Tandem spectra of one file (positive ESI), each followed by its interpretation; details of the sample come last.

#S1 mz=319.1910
m/z 93.0704 (4.58) [C7H9+]
m/z 125.0963 (6.24) [C8H13O+ loss of C11H14O3]
m/z 137.0962 (4.73) [C9H13O+ loss of C10H14O3]
m/z 149.0963 (11.86) [C10H13O+ loss of C9H14O3]
m/z 165.0912 (100.00) [C10H13O2+ loss of C9H14O2]
m/z 177.0911 (9.94) [C11H13O2+ loss of C8H14O2]
m/z 189.0912 (9.22) [C12H13O2+ loss of C7H14O2]
m/z 191.1067 (5.22) [C12H15O2+ loss of C7H12O2]
m/z 203.1068 (25.56) [C13H15O2+ loss of C6H12O2]
m/z 205.1223 (4.63) [C13H17O2+ loss of C6H10O2]
m/z 273.1487 (5.16) [C17H21O3+ loss of C2H6O]
m/z 283.1694 (24.72) [C19H23O2+ loss of 2 H2O]
m/z 301.1801 (28.22) [C19H25O3+ loss of H2O]
m/z 319.1895 (16.20) [precursor]
What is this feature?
Ion formula C19H27O4+; adduct and structure open. (p = 1.00). tR 7.3 min.

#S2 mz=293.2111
m/z 81.0706 (31.13) [C6H9+]
m/z 93.0705 (22.49) [C7H9+]
m/z 95.0497 (30.27) [C6H7O+ loss of C12H22O2]
m/z 95.0861 (35.57) [C7H11+ loss of C11H18O3]
m/z 107.0860 (23.13) [C8H11+ loss of C10H18O3]
m/z 119.0859 (21.20) [C9H11+ loss of C9H18O3]
m/z 123.0807 (20.31) [C8H11O+ loss of C10H18O2]
m/z 149.0963 (19.69) [C10H13O+ loss of C8H16O2]
m/z 151.1120 (65.14) [C10H15O+ loss of C8H14O2]
m/z 163.1119 (24.22) [C11H15O+ loss of C7H14O2]
m/z 177.1277 (20.97) [C12H17O+ loss of C6H12O2]
m/z 233.1535 (25.22) [C15H21O2+ loss of C3H8O]
m/z 275.2005 (69.34) [C18H27O2+ loss of H2O]
m/z 293.2112 (100.00) [precursor]
What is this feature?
Ion formula C18H29O3+; adduct and structure open. (p = 1.00). tR 6.7 min.

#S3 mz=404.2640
m/z 81.0705 (7.23) [C6H9+]
m/z 109.1016 (7.07) [C8H13+]
m/z 125.0965 (7.57) [C8H13O+]
m/z 133.1013 (8.21) [C10H13+]
m/z 151.1118 (8.18) [C10H15O+]
m/z 153.0912 (18.35) [C9H13O2+]
m/z 189.1125 (9.48) [C9H17O4+]
m/z 287.2008 (32.93) [C19H27O2+ loss of CH11NO5]
m/z 297.1854 (8.44)
m/z 305.2114 (39.26) [C19H29O3+ loss of CH9NO4]
m/z 315.1957 (30.64) [C20H27O3+ loss of H11NO4]
m/z 323.2220 (14.20) [C19H31O4+ loss of CH7NO3]
m/z 333.2064 (100.00) [C20H29O4+ loss of H9NO3]
m/z 351.2168 (87.70) [C20H31O5+ loss of 2 H2O + NH3]
What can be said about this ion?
Likely formula C20H34O7 ([M+NH4]+, ion C20H38NO7+). (p = 0.98). tR 6.9 min.

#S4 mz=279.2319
m/z 79.0549 (10.55) [C6H7+]
m/z 81.0706 (99.95) [C6H9+ loss of C12H22O2]
m/z 83.0862 (10.85) [C6H11+ loss of C12H20O2]
m/z 93.0705 (14.61) [C7H9+ loss of C11H22O2]
m/z 95.0861 (100.00) [C7H11+ loss of C11H20O2]
m/z 107.0861 (12.37) [C8H11+ loss of C10H20O2]
m/z 109.1016 (48.75) [C8H13+ loss of C10H18O2]
m/z 121.1015 (19.93) [C9H13+ loss of C9H18O2]
m/z 123.1171 (24.60) [C9H15+ loss of C9H16O2]
m/z 135.1170 (14.11) [C10H15+ loss of C8H16O2]
m/z 137.1327 (15.25) [C10H17+ loss of C8H14O2]
m/z 147.1171 (11.22) [C11H15+ loss of C7H16O2]
m/z 261.2214 (12.98) [C18H29O+ loss of H2O]
m/z 279.2316 (36.72) [precursor]
Identity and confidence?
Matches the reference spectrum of FA 18:3: C18H30O2, ion [M+H]+. tR 7.2 min.

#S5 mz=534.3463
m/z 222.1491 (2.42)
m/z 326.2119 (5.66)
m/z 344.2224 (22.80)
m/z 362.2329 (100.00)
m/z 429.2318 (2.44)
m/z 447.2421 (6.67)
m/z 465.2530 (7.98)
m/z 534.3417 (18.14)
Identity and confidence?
No confident match or formula. tR 6.6 min.

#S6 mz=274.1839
m/z 81.0705 (36.84) [C6H9+ loss of C8H19NO2S]
m/z 93.0705 (5.08) [C7H9+ loss of C7H19NO2S]
m/z 95.0861 (37.77) [C7H11+ loss of C7H17NO2S]
m/z 105.0703 (7.82) [C8H9+ loss of C6H19NO2S]
m/z 119.0859 (16.66) [C9H11+ loss of C5H17NO2S]
m/z 121.1015 (6.54) [C9H13+ loss of C5H15NO2S]
m/z 123.0807 (4.40) [C8H11O+ loss of C6H17NOS]
m/z 133.1014 (10.97) [C10H13+ loss of C4H15NO2S]
m/z 135.1170 (16.38) [C10H15+ loss of C4H13NO2S]
m/z 137.1326 (100.00) [C10H17+ loss of C4H11NO2S]
m/z 161.1326 (56.49) [C12H17+ loss of C2H11NO2S]
m/z 179.1432 (45.00) [C12H19O+ loss of C2H9NOS]
m/z 197.1538 (4.66) [C12H21O2+ loss of C2H7NS]
m/z 257.1571 (20.41) [C14H25O2S+ loss of NH3]
What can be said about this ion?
Ion formula C14H28NO2S+; adduct and structure open. (p = 0.96). tR 6.7 min.

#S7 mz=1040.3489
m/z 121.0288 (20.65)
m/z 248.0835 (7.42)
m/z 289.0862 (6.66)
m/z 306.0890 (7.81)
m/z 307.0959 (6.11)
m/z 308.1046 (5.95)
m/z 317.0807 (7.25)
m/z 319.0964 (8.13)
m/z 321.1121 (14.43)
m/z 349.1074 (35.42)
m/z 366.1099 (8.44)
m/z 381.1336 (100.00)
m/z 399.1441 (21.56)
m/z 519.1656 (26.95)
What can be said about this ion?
Not annotated. tR 7.3 min.

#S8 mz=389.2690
m/z 81.0705 (9.77) [C6H9+]
m/z 95.0861 (12.45) [C7H11+]
m/z 107.0860 (9.64) [C8H11+]
m/z 133.1015 (10.21) [C10H13+]
m/z 135.1170 (11.47) [C10H15+]
m/z 145.1013 (11.07) [C11H13+]
m/z 147.1170 (13.65) [C11H15+]
m/z 157.1014 (13.21) [C12H13+]
m/z 159.1170 (16.81) [C12H15+]
m/z 175.1119 (11.02) [C12H15O+]
m/z 335.2371 (33.45) [C24H31O+ loss of 3 H2O]
m/z 353.2476 (63.87) [C24H33O2+ loss of 2 H2O]
m/z 371.2584 (31.64) [C24H35O3+ loss of H2O]
m/z 389.2691 (100.00) [precursor]
Which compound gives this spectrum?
Ion formula C24H37O4+; adduct and structure open. (p = 1.00). tR 7.3 min.
Chance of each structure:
- 0.30 CC(CCC(=O)O)C1CCC2C3C(=O)C(O)C4CC(O)CCC4(C)C3CCC12C as [M+H-H2O]+
- 0.07 9(11),(5beta)-Cholenic acid-3alpha-ol-12-one, CC(CCC(=O)O)C1CCC2C3CCC4CC(O)CCC4(C)C3=CC(=O)C12C as [M+H]+
- 0.05 3beta-Hydroxy-11-oxo-5beta-chol-8-en-24-oic Acid, CC(CCC(=O)O)C1CCC2C3=C(C(=O)CC21C)C1(C)CCC(O)CC1CC3 as [M+H]+
- 0.04 3,6-Diketocholanic acid, CC(CCC(=O)O)C1CCC2C3CC(=O)C4CC(=O)CCC4(C)C3CCC12C as [M+H]+
- 0.54 other

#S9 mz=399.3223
m/z 81.0706 (17.25) [C6H9+]
m/z 95.0861 (17.98) [C7H11+]
m/z 107.0496 (10.24) [C7H7O+]
m/z 109.1016 (10.24) [C8H13+]
m/z 167.0705 (20.00) [C9H11O3+]
m/z 195.0995 (22.49)
m/z 217.0862 (18.10)
m/z 245.0811 (11.60)
m/z 301.2142 (9.57) [C15H29N2O4+ loss of C7H14]
m/z 316.2638 (19.92) [C21H34NO+ loss of CH9NO3]
m/z 334.2742 (19.27) [C21H36NO2+ loss of CH7NO2]
m/z 363.3007 (100.00) [C22H39N2O2+ loss of 2 H2O]
m/z 367.1175 (19.23)
m/z 381.3114 (46.83) [C22H41N2O3+ loss of H2O]
Annotation?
Likely formula C22H42N2O4 ([M+H]+, ion C22H43N2O4+). (p = 0.73). tR 6.7 min.

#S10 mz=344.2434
m/z 79.0549 (42.72) [C6H7+]
m/z 81.0705 (77.34) [C6H9+]
m/z 93.0705 (57.13) [C7H9+]
m/z 95.0497 (31.79) [C6H7O+]
m/z 95.0861 (43.92) [C7H11+]
m/z 97.0653 (100.00) [C6H9O+]
m/z 107.0860 (37.74) [C8H11+]
m/z 109.0652 (48.34) [C7H9O+]
m/z 115.0758 (76.56) [C6H11O2+]
m/z 119.0859 (32.40) [C9H11+]
m/z 121.1015 (41.06) [C9H13+]
m/z 130.1229 (36.43)
m/z 133.1014 (32.69) [C10H13+]
m/z 291.1957 (33.72) [C18H27O3+ loss of 2 H2O + NH3]
Annotation?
Ion formula C18H34NO5+; adduct and structure open. (p = 0.99). tR 6.9 min.

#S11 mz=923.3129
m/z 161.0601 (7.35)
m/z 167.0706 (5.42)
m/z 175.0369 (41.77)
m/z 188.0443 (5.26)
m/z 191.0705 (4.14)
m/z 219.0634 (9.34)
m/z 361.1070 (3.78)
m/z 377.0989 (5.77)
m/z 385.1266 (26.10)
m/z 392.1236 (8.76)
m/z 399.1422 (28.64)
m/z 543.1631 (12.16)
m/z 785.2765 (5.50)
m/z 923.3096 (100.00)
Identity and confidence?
Unknown. tR 6.8 min.

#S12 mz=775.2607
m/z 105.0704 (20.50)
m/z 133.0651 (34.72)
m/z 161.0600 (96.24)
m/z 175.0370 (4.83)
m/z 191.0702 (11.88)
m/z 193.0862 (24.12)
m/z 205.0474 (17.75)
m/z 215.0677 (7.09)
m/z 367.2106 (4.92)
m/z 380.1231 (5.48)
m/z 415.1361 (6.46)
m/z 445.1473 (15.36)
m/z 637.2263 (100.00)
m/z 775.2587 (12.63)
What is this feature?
No annotation. tR 7.0 min.

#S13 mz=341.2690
m/z 81.0706 (21.00) [C6H9+]
m/z 83.0862 (8.72) [C6H11+]
m/z 93.0704 (17.47) [C7H9+]
m/z 95.0497 (21.33) [C6H7O+]
m/z 95.0861 (21.22) [C7H11+]
m/z 107.0860 (11.71) [C8H11+]
m/z 109.0653 (100.00) [C7H9O+]
m/z 109.1017 (15.04) [C8H13+]
m/z 121.1015 (22.07) [C9H13+]
m/z 137.0599 (12.35) [C8H9O2+]
m/z 137.0963 (8.12) [C9H13O+]
m/z 149.1326 (10.68) [C11H17+ loss of C9H20O4]
m/z 188.0708 (8.74)
m/z 209.1902 (8.43) [C14H25O+ loss of C6H12O3]
Annotation?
Ion formula C20H37O4+; adduct and structure open. (p = 1.00). tR 7.1 min.

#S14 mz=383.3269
m/z 81.0706 (8.40) [C6H9+]
m/z 93.0705 (4.40) [C7H9+]
m/z 95.0861 (8.22) [C7H11+]
m/z 98.0607 (3.10)
m/z 107.0860 (3.52)
m/z 109.1017 (4.45) [C8H13+]
m/z 121.1015 (4.64) [C9H13+]
m/z 133.1013 (3.53)
m/z 135.1171 (3.55)
m/z 217.0862 (3.25)
m/z 305.0811 (4.53)
m/z 330.2791 (3.68)
m/z 348.2900 (57.71) [C22H38NO2+ loss of H2O + NH3]
m/z 365.3166 (100.00) [C22H41N2O2+ loss of H2O]
What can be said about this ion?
Likely formula C22H42N2O3 ([M+H]+, ion C22H43N2O3+). (p = 0.94). tR 6.8 min.

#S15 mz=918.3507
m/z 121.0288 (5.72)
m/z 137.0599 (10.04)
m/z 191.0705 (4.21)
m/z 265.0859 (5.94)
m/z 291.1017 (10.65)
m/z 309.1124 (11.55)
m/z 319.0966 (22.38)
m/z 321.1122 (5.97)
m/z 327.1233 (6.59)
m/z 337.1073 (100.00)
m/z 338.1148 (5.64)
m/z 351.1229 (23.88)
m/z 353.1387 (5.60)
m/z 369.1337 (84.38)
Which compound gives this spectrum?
No annotation. tR 6.7 min.

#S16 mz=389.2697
m/z 95.0848 (13.29)
m/z 157.1013 (9.62) [C12H13+]
m/z 209.1327 (12.84) [C16H17+ loss of C8H20O4]
m/z 225.1638 (8.91) [C17H21+ loss of C7H16O4]
m/z 227.1435 (14.03) [C16H19O+ loss of C8H18O3]
m/z 235.1484 (16.46)
m/z 245.1538 (19.12) [C16H21O2+ loss of C8H16O2]
m/z 253.1588 (16.43)
m/z 271.1694 (20.54) [C18H23O2+ loss of C6H14O2]
m/z 317.2267 (27.83) [C24H29+ loss of H8O4]
m/z 335.2372 (71.48) [C24H31O+ loss of 3 H2O]
m/z 353.2477 (100.00) [C24H33O2+ loss of 2 H2O]
m/z 371.2583 (46.19) [C24H35O3+ loss of H2O]
m/z 389.2727 (14.39) [precursor]
What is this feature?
Ion formula C24H37O4+; adduct and structure open. (p = 1.00). tR 6.8 min.

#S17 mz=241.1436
m/z 79.0549 (6.32) [C6H7+ loss of C7H14O4]
m/z 81.0705 (6.57) [C6H9+ loss of C7H12O4]
m/z 93.0704 (10.78) [C7H9+ loss of C6H12O4]
m/z 95.0861 (15.49) [C7H11+ loss of C6H10O4]
m/z 107.0496 (4.43) [C7H7O+ loss of C6H14O3]
m/z 107.0860 (11.24) [C8H11+ loss of C5H10O4]
m/z 119.0858 (5.67) [C9H11+ loss of C4H10O4]
m/z 121.1015 (9.20) [C9H13+ loss of C4H8O4]
m/z 135.1170 (37.45) [C10H15+ loss of C3H6O4]
m/z 145.1013 (19.57) [C11H13+ loss of C2H8O4]
m/z 163.1118 (64.50) [C11H15O+ loss of C2H6O3]
m/z 181.1224 (14.10) [C11H17O2+ loss of C2H4O2]
m/z 209.1172 (4.92) [C12H17O3+ loss of CH4O]
m/z 227.1278 (100.00) [C12H19O4+ loss of CH2]
What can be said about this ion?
Likely formula C13H20O4 ([M+H]+, ion C13H21O4+). (p = 0.99). tR 7.1 min.

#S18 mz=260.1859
m/z 81.0705 (5.33) [C6H9+ loss of C7H17NO4]
m/z 91.0548 (2.75)
m/z 105.0703 (4.38) [C8H9+ loss of C5H17NO4]
m/z 119.0858 (3.88)
m/z 121.1015 (3.22)
m/z 123.1171 (5.50) [C9H15+ loss of C4H11NO4]
m/z 147.1169 (35.13) [C11H15+ loss of C2H11NO4]
m/z 157.1012 (4.91) [C12H13+ loss of CH13NO4]
m/z 165.1275 (19.41) [C11H17O+ loss of C2H9NO3]
m/z 175.1118 (8.72) [C12H15O+ loss of CH11NO3]
m/z 193.1224 (8.33) [C12H17O2+ loss of CH9NO2]
m/z 211.1328 (7.37) [C12H19O3+ loss of CH7NO]
m/z 229.1435 (100.00) [C12H21O4+ loss of CH5N]
m/z 243.1591 (9.43) [C13H23O4+ loss of NH3]
Which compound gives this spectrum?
Ion formula C13H26NO4+; adduct and structure open. (p = 1.00). tR 7.3 min.

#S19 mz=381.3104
m/z 81.0706 (6.71) [C6H9+]
m/z 95.0860 (8.86) [C7H11+]
m/z 113.0602 (7.19) [C6H9O2+]
m/z 151.0755 (7.69) [C9H11O2+]
m/z 163.0756 (8.97) [C10H11O2+]
m/z 275.2003 (9.88)
m/z 292.2271 (17.68) [C18H30NO2+ loss of C4H11NO]
m/z 335.2197 (8.50)
m/z 346.2743 (41.85) [C22H36NO2+ loss of H2O + NH3]
m/z 363.2162 (9.52)
m/z 363.3008 (68.80) [C22H39N2O2+ loss of H2O]
m/z 364.2846 (15.27) [C22H38NO3+ loss of NH3]
m/z 366.1104 (9.41)
m/z 381.3118 (100.00) [precursor]
Best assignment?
Ion formula C22H41N2O3+; adduct and structure open. (p = 0.98). tR 7.2 min.

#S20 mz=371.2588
m/z 81.0706 (15.97) [C6H9+]
m/z 95.0861 (17.41) [C7H11+]
m/z 107.0861 (14.64) [C8H11+]
m/z 109.1017 (12.94) [C8H13+]
m/z 119.0859 (12.70) [C9H11+]
m/z 133.1015 (12.15) [C10H13+]
m/z 145.1013 (12.10) [C11H13+]
m/z 147.1170 (12.40) [C11H15+]
m/z 159.1169 (15.11) [C12H15+]
m/z 211.1488 (11.99) [C16H19+ loss of C8H16O3]
m/z 223.1458 (12.07)
m/z 335.2364 (66.70) [C24H31O+ loss of 2 H2O]
m/z 353.2472 (100.00) [C24H33O2+ loss of H2O]
m/z 371.2576 (56.98) [precursor]
Which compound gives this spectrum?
Ion formula C24H35O3+; adduct and structure open. (p = 1.00). tR 7.1 min.

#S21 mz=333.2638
m/z 81.0705 (48.39) [C6H9+]
m/z 93.0704 (10.66) [C7H9+]
m/z 95.0861 (46.90) [C7H11+]
m/z 109.1016 (24.24) [C8H13+]
m/z 113.0965 (13.81) [C7H13O+]
m/z 121.1015 (15.28) [C9H13+]
m/z 123.1171 (21.69) [C9H15+]
m/z 137.0598 (10.89) [C8H9O2+ loss of C10H28O3]
m/z 137.1326 (14.64) [C10H17+ loss of C8H20O5]
m/z 149.1326 (12.93) [C11H17+ loss of C7H20O5]
m/z 167.0703 (12.45)
m/z 261.2213 (19.97) [C18H29O+ loss of H8O4]
m/z 279.2319 (100.00) [C18H31O2+ loss of 3 H2O]
m/z 297.2424 (11.61) [C18H33O3+ loss of 2 H2O]
Which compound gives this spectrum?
Likely formula C18H36O5 ([M+H]+, ion C18H37O5+). (p = 0.96). tR 6.8 min.
Chance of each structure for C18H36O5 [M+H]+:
- 0.05 CCCCCC(O)C(O)CC(O)CCCCCCCCC(=O)O (in silico)
- 0.04 9,10,13-trihydroxystearic acid, CCCCCC(O)CCC(O)C(O)CCCCCCCC(=O)O
- 0.03 9,12,13-trihydroxyoctadecanoic acid, CCCCCC(O)C(O)CCC(O)CCCCCCCC(=O)O (in silico)
- 0.88 other

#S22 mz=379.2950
m/z 81.0705 (9.83) [C6H9+]
m/z 95.0861 (9.50) [C7H11+]
m/z 109.1017 (6.67) [C8H13+]
m/z 147.0807 (5.74) [C10H11O+]
m/z 175.0756 (5.28) [C11H11O2+]
m/z 227.1795 (5.76)
m/z 245.1900 (10.44) [C17H25O+ loss of C5H14N2O2]
m/z 255.1745 (6.10)
m/z 273.1849 (8.08)
m/z 290.2115 (7.09) [C18H28NO2+ loss of C4H11NO]
m/z 344.2586 (33.67) [C22H34NO2+ loss of H2O + NH3]
m/z 361.2851 (67.38) [C22H37N2O2+ loss of H2O]
m/z 362.2690 (14.48) [C22H36NO3+ loss of NH3]
m/z 379.2962 (100.00) [precursor]
Annotation?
Ion formula C22H39N2O3+; adduct and structure open. (p = 0.99). tR 6.8 min.

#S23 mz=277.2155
m/z 79.0549 (28.76) [C6H7+ loss of C12H22O2]
m/z 81.0706 (36.25) [C6H9+ loss of C12H20O2]
m/z 93.0705 (61.13) [C7H9+ loss of C11H20O2]
m/z 95.0861 (32.59) [C7H11+ loss of C11H18O2]
m/z 107.0860 (44.12) [C8H11+ loss of C10H18O2]
m/z 109.1017 (20.64) [C8H13+ loss of C10H16O2]
m/z 119.0860 (21.41) [C9H11+ loss of C9H18O2]
m/z 121.1015 (44.51) [C9H13+ loss of C9H16O2]
m/z 133.1015 (26.03) [C10H13+ loss of C8H16O2]
m/z 135.1171 (47.36) [C10H15+ loss of C8H14O2]
m/z 147.1170 (21.41) [C11H15+ loss of C7H14O2]
m/z 149.1327 (29.74) [C11H17+ loss of C7H12O2]
m/z 259.1719 (23.32)
m/z 277.2163 (100.00) [precursor]
Identity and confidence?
Ion formula C18H29O2+; adduct and structure open. (p = 1.00). tR 7.0 min.

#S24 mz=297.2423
m/z 81.0705 (93.80) [C6H9+]
m/z 85.1018 (29.77) [C6H13+]
m/z 93.0704 (30.47) [C7H9+]
m/z 95.0861 (77.24) [C7H11+]
m/z 107.0860 (24.65) [C8H11+ loss of C10H22O3]
m/z 109.1016 (36.30) [C8H13+ loss of C10H20O3]
m/z 113.0965 (39.82) [C7H13O+ loss of C11H20O2]
m/z 121.1015 (32.14) [C9H13+ loss of C9H20O3]
m/z 123.1171 (35.81) [C9H15+ loss of C9H18O3]
m/z 133.1013 (28.39) [C10H13+ loss of C8H20O3]
m/z 145.1013 (56.09) [C11H13+ loss of C7H20O3]
m/z 251.1797 (25.81)
m/z 261.2213 (30.23) [C18H29O+ loss of 2 H2O]
m/z 279.2318 (100.00) [C18H31O2+ loss of H2O]
What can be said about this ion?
Ion formula C18H33O3+; adduct and structure open. (p = 1.00). tR 6.7 min.

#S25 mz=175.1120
m/z 79.0549 (2.77) [C6H7+ loss of C6H8O]
m/z 81.0706 (3.49) [C6H9+ loss of C6H6O]
m/z 91.0549 (9.21) [C7H7+ loss of C5H8O]
m/z 97.0655 (3.20) [C6H9O+ loss of C6H6]
m/z 105.0704 (7.16) [C8H9+ loss of C4H6O]
m/z 119.0859 (10.33) [C9H11+ loss of C3H4O]
m/z 129.0702 (9.40) [C10H9+ loss of C2H6O]
m/z 131.0858 (5.95) [C10H11+ loss of C2H4O]
m/z 133.1015 (7.84) [C10H13+ loss of C2H2O]
m/z 142.0778 (2.78)
m/z 147.0807 (3.34) [C10H11O+ loss of C2H4]
m/z 147.1170 (8.25) [C11H15+ loss of CO]
m/z 157.1014 (34.18) [C12H13+ loss of H2O]
m/z 175.1120 (100.00) [precursor]
Which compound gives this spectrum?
Ion formula C12H15O+; adduct and structure open. May be an in-source fragment. (p = 0.99). tR 7.4 min.

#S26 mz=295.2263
m/z 79.0549 (21.02) [C6H7+]
m/z 81.0706 (39.89) [C6H9+]
m/z 93.0705 (37.11) [C7H9+]
m/z 95.0861 (39.43) [C7H11+]
m/z 97.1017 (22.00) [C7H13+ loss of C11H18O3]
m/z 107.0860 (29.91) [C8H11+ loss of C10H20O3]
m/z 109.1017 (28.76) [C8H13+ loss of C10H18O3]
m/z 121.1015 (26.78) [C9H13+ loss of C9H18O3]
m/z 125.0964 (23.47) [C8H13O+ loss of C10H18O2]
m/z 133.1015 (21.95) [C10H13+ loss of C8H18O3]
m/z 135.1171 (28.15) [C10H15+ loss of C8H16O3]
m/z 151.1120 (24.49) [C10H15O+ loss of C8H16O2]
m/z 277.2162 (100.00) [C18H29O2+ loss of H2O]
m/z 295.2266 (57.28) [precursor]
What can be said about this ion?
Ion formula C18H31O3+; adduct and structure open. (p = 1.00). tR 6.9 min.

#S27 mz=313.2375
m/z 81.0706 (30.64) [C6H9+]
m/z 93.0705 (22.31) [C7H9+]
m/z 95.0861 (25.78) [C7H11+]
m/z 99.0810 (29.37) [C6H11O+]
m/z 107.0860 (17.15) [C8H11+]
m/z 109.1016 (69.29) [C8H13+]
m/z 119.0859 (17.72) [C9H11+ loss of C9H22O4]
m/z 135.1170 (18.48) [C10H15+ loss of C8H18O4]
m/z 141.1275 (49.12)
m/z 155.1068 (22.35)
m/z 169.1224 (21.67)
m/z 173.1175 (69.63)
m/z 277.2163 (75.10) [C18H29O2+ loss of 2 H2O]
m/z 295.2268 (100.00) [C18H31O3+ loss of H2O]
Best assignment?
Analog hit: FA 18:2;O3 | [M+H-H2O]+ | delta +2.0157 | +H2. Ion formula C18H33O4+. The scaffold is a hypothesis. tR 7.2 min.

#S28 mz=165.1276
m/z 79.0550 (10.16) [C6H7+ loss of C5H10O]
m/z 81.0706 (25.15) [C6H9+ loss of C5H8O]
m/z 91.0549 (14.55) [C7H7+ loss of C4H10O]
m/z 93.0705 (16.48) [C7H9+ loss of C4H8O]
m/z 95.0861 (8.73) [C7H11+ loss of C4H6O]
m/z 97.0654 (11.09) [C6H9O+ loss of C5H8]
m/z 105.0704 (25.83) [C8H9+ loss of C3H8O]
m/z 107.0860 (17.11) [C8H11+ loss of C3H6O]
m/z 109.0653 (9.70) [C7H9O+ loss of C4H8]
m/z 119.0860 (26.34) [C9H11+ loss of C2H6O]
m/z 121.1016 (33.11) [C9H13+ loss of C2H4O]
m/z 123.0809 (6.23) [C8H11O+ loss of C3H6]
m/z 147.1171 (72.41) [C11H15+ loss of H2O]
m/z 165.1277 (100.00) [precursor]
Annotation?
Ion formula C11H17O+; adduct and structure open. (p = 1.00). tR 7.4 min.

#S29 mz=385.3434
m/z 81.0706 (4.76) [C6H9+]
m/z 93.0705 (3.05)
m/z 95.0861 (6.57) [C7H11+]
m/z 98.0606 (2.24)
m/z 107.0861 (3.14)
m/z 109.1017 (4.46) [C8H13+]
m/z 121.1016 (3.96)
m/z 133.1013 (2.35)
m/z 135.1172 (3.49)
m/z 332.2952 (3.50)
m/z 349.2002 (2.39)
m/z 350.3057 (69.34) [C22H40NO2+ loss of H2O + NH3]
m/z 367.3324 (100.00) [C22H43N2O2+ loss of H2O]
m/z 385.3420 (14.37) [precursor]
What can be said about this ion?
Likely formula C22H44N2O3 ([M+H]+, ion C22H45N2O3+). (p = 0.96). tR 7.2 min.

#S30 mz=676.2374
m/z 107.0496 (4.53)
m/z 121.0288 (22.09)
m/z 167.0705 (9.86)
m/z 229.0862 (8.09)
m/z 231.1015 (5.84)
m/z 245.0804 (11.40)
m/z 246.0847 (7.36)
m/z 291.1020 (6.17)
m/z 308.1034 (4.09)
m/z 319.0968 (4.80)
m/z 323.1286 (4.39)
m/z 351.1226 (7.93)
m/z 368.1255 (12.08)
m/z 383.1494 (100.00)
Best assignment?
Unknown. tR 7.3 min.

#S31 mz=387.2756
m/z 81.0705 (12.14) [C6H9+]
m/z 93.0704 (11.04) [C7H9+]
m/z 95.0861 (11.56) [C7H11+]
m/z 99.0810 (11.04) [C6H11O+]
m/z 107.0860 (10.55) [C8H11+]
m/z 109.1016 (13.48) [C8H13+]
m/z 125.0964 (9.25)
m/z 135.1170 (10.25) [C10H15+]
m/z 137.0599 (13.84) [C8H9O2+]
m/z 151.1118 (12.02) [C10H15O+]
m/z 165.1276 (10.81)
m/z 259.2059 (10.38)
m/z 277.2163 (75.24) [C18H29O2+ loss of C3H10O4]
m/z 295.2269 (100.00) [C18H31O3+ loss of C3H8O3]
Which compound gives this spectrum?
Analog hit: MG 18:2 | [M+H]+ | delta +31.9898 | +O2. That gives C21H38O6 ([M+H]+). Treat the relationship as a lead only. tR 6.7 min.

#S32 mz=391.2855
m/z 81.0704 (11.43) [C6H9+]
m/z 105.0702 (18.96) [C8H9+]
m/z 133.1012 (17.36) [C10H13+]
m/z 145.1011 (14.99) [C11H13+]
m/z 147.1167 (12.79) [C11H15+]
m/z 159.1167 (46.90) [C12H15+]
m/z 161.1323 (14.16) [C12H17+]
m/z 173.1324 (13.00) [C13H17+]
m/z 199.1480 (11.96) [C15H19+ loss of C9H20O4]
m/z 213.1636 (10.33) [C16H21+ loss of C8H18O4]
m/z 319.2416 (10.03) [C24H31+ loss of H8O4]
m/z 337.2522 (23.95) [C24H33O+ loss of 3 H2O]
m/z 355.2628 (100.00) [C24H35O2+ loss of 2 H2O]
m/z 373.2733 (43.48) [C24H37O3+ loss of H2O]
Best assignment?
Ion formula C24H39O4+; adduct and structure open. (p = 1.00). tR 6.9 min.

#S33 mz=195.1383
m/z 79.0549 (38.87) [C6H7+ loss of C6H12O2]
m/z 81.0706 (100.00) [C6H9+ loss of C6H10O2]
m/z 91.0548 (37.55) [C7H7+ loss of C5H12O2]
m/z 93.0705 (80.71) [C7H9+ loss of C5H10O2]
m/z 95.0861 (40.31) [C7H11+ loss of C5H8O2]
m/z 107.0860 (44.65) [C8H11+ loss of C4H8O2]
m/z 133.1014 (44.04) [C10H13+ loss of C2H6O2]
m/z 135.1171 (66.99) [C10H15+ loss of C2H4O2]
m/z 138.0664 (26.86)
m/z 149.1327 (44.38) [C11H17+ loss of CH2O2]
m/z 159.1171 (35.82) [C12H15+ loss of 2 H2O]
m/z 177.0548 (40.19)
m/z 177.1278 (26.59) [C12H17O+ loss of H2O]
m/z 195.1377 (48.14) [precursor]
Best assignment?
Ion formula C12H19O2+; adduct and structure open. (p = 1.00). tR 7.0 min.

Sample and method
Organism or sample type: Mus musculus
Mass spectrometer: Q Exactive
Study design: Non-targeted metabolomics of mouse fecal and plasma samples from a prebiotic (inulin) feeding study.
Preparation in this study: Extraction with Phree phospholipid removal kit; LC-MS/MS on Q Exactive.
Extract: Phree phospholipid removal kit
Treatment: inulin prebiotic
Project: Plasma and Fecal Samples
Repository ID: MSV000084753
